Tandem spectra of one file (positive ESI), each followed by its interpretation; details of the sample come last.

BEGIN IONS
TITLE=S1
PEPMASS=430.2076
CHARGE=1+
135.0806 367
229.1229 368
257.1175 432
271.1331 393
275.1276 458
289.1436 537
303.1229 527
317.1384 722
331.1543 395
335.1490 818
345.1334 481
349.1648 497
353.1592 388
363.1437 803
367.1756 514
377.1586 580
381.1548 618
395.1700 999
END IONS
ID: C20H32NO9+; most likely C20H28O9 as [M+NH4]+. No structure assigned. Elutes at 6.6 min.
Fragment ions: 395.1700 C20H27O8+ (H2O + NH3 lost); 381.1548 C19H25O8+ (CH7NO lost); 367.1756 C19H27O7+ (CH5NO2 lost); 363.1437 C19H23O7+ (CH9NO2 lost); 353.1592 C18H25O7+ (C2H7NO2 lost); 349.1648 C19H25O6+ (CH7NO3 lost); 345.1334 C19H21O6+ (CH11NO3 lost); 335.1490 C18H23O6+ (C2H9NO3 lost); 331.1543 C19H23O5+ (CH9NO4 lost); 317.1384 C18H21O5+ (C2H11NO4 lost); 303.1229 C17H19O5+ (C3H13NO4 lost); 289.1436 C17H21O4+ (C3H11NO5 lost); 271.1331 C17H19O3+ (C3H13NO6 lost); 229.1229 C15H17O2+; 135.0806 C9H11O+

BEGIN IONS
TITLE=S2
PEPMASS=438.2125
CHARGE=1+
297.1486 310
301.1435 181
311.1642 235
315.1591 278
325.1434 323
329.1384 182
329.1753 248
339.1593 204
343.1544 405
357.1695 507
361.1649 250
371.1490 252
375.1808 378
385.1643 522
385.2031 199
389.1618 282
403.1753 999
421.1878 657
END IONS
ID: C22H32NO8+; most likely C22H28O8 as [M+NH4]+. No structure assigned. Elutes at 6.6 min.
Fragment ions: 403.1753 C22H27O7+ (H2O + NH3 lost); 385.1643 C22H25O6+ (2 H2O + NH3 lost); 375.1808 C21H27O6+ (CH5NO2 lost); 371.1490 C21H23O6+ (CH9NO2 lost); 361.1649 C20H25O6+ (C2H7NO2 lost); 357.1695 C21H25O5+ (CH7NO3 lost); 343.1544 C20H23O5+ (C2H9NO3 lost); 339.1593 C21H23O4+ (CH9NO4 lost); 329.1753 C20H25O4+ (C2H7NO4 lost); 329.1384 C19H21O5+ (C3H11NO3 lost); 325.1434 C20H21O4+ (C2H11NO4 lost); 315.1591 C19H23O4+ (C3H9NO4 lost); 311.1642 C20H23O3+ (C2H9NO5 lost); 301.1435 C18H21O4+ (C4H11NO4 lost); 297.1486 C19H21O3+ (C3H11NO5 lost)

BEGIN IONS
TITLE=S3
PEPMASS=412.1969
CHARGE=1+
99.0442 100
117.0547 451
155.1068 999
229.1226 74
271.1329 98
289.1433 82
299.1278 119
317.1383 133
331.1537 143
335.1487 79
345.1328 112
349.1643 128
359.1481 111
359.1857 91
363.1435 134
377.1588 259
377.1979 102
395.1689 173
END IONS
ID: C20H30NO8+; most likely C20H26O8 as [M+NH4]+. No structure assigned. Elutes at 6.6 min.
Fragment ions: 363.1435 C19H23O7+ (CH7NO lost); 349.1643 C19H25O6+ (CH5NO2 lost); 345.1328 C19H21O6+ (CH9NO2 lost); 335.1487 C18H23O6+ (C2H7NO2 lost); 331.1537 C19H23O5+ (CH7NO3 lost); 317.1383 C18H21O5+ (C2H9NO3 lost); 299.1278 C18H19O4+ (C2H11NO4 lost); 289.1433 C17H21O4+ (C3H9NO4 lost); 271.1329 C17H19O3+ (C3H11NO5 lost); 229.1226 C15H17O2+ (C5H13NO6 lost); 155.1068 C9H15O2+; 117.0547 C5H9O3+; 99.0442 C5H7O2+

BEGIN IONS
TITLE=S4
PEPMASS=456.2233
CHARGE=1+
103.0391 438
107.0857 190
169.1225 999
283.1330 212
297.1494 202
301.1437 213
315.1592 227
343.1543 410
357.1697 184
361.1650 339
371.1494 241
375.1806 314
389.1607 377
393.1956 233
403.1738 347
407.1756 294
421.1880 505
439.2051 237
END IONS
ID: C22H34NO9+; most likely C22H30O9 as [M+NH4]+. No structure assigned. Elutes at 6.6 min.
Fragment ions: 389.1607 C21H25O7+ (CH9NO2 lost); 375.1806 C21H27O6+ (CH7NO3 lost); 371.1494 C21H23O6+ (CH11NO3 lost); 361.1650 C20H25O6+ (C2H9NO3 lost); 357.1697 C21H25O5+ (CH9NO4 lost); 343.1543 C20H23O5+ (C2H11NO4 lost); 315.1592 C19H23O4+ (C3H11NO5 lost); 297.1494 C19H21O3+ (C3H13NO6 lost); 169.1225 C10H17O2+; 107.0857 C8H11+; 103.0391 C4H7O3+

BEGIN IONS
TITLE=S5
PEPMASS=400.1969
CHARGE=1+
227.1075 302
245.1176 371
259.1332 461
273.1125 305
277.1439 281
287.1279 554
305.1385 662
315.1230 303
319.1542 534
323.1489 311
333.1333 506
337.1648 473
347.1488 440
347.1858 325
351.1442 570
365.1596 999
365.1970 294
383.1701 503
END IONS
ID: C19H30NO8+; most likely C19H26O8 as [M+NH4]+. No structure assigned. Elutes at 6.6 min.
Fragment ions: 383.1701 C19H27O8+ (NH3 lost); 365.1596 C19H25O7+ (H2O + NH3 lost); 351.1442 C18H23O7+ (CH7NO lost); 347.1488 C19H23O6+ (2 H2O + NH3 lost); 337.1648 C18H25O6+ (CH5NO2 lost); 333.1333 C18H21O6+ (CH9NO2 lost); 323.1489 C17H23O6+ (C2H7NO2 lost); 319.1542 C18H23O5+ (CH7NO3 lost); 315.1230 C18H19O5+ (CH11NO3 lost); 305.1385 C17H21O5+ (C2H9NO3 lost); 287.1279 C17H19O4+ (C2H11NO4 lost); 277.1439 C16H21O4+ (C3H9NO4 lost); 273.1125 C16H17O4+ (C3H13NO4 lost); 259.1332 C16H19O3+ (C3H11NO5 lost)

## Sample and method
Source given for the study: Ocean Environmental Samples
Acquired on: Q Exactive
Method: Q Exactive
Dataset: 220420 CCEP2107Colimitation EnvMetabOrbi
Tags: Ocean
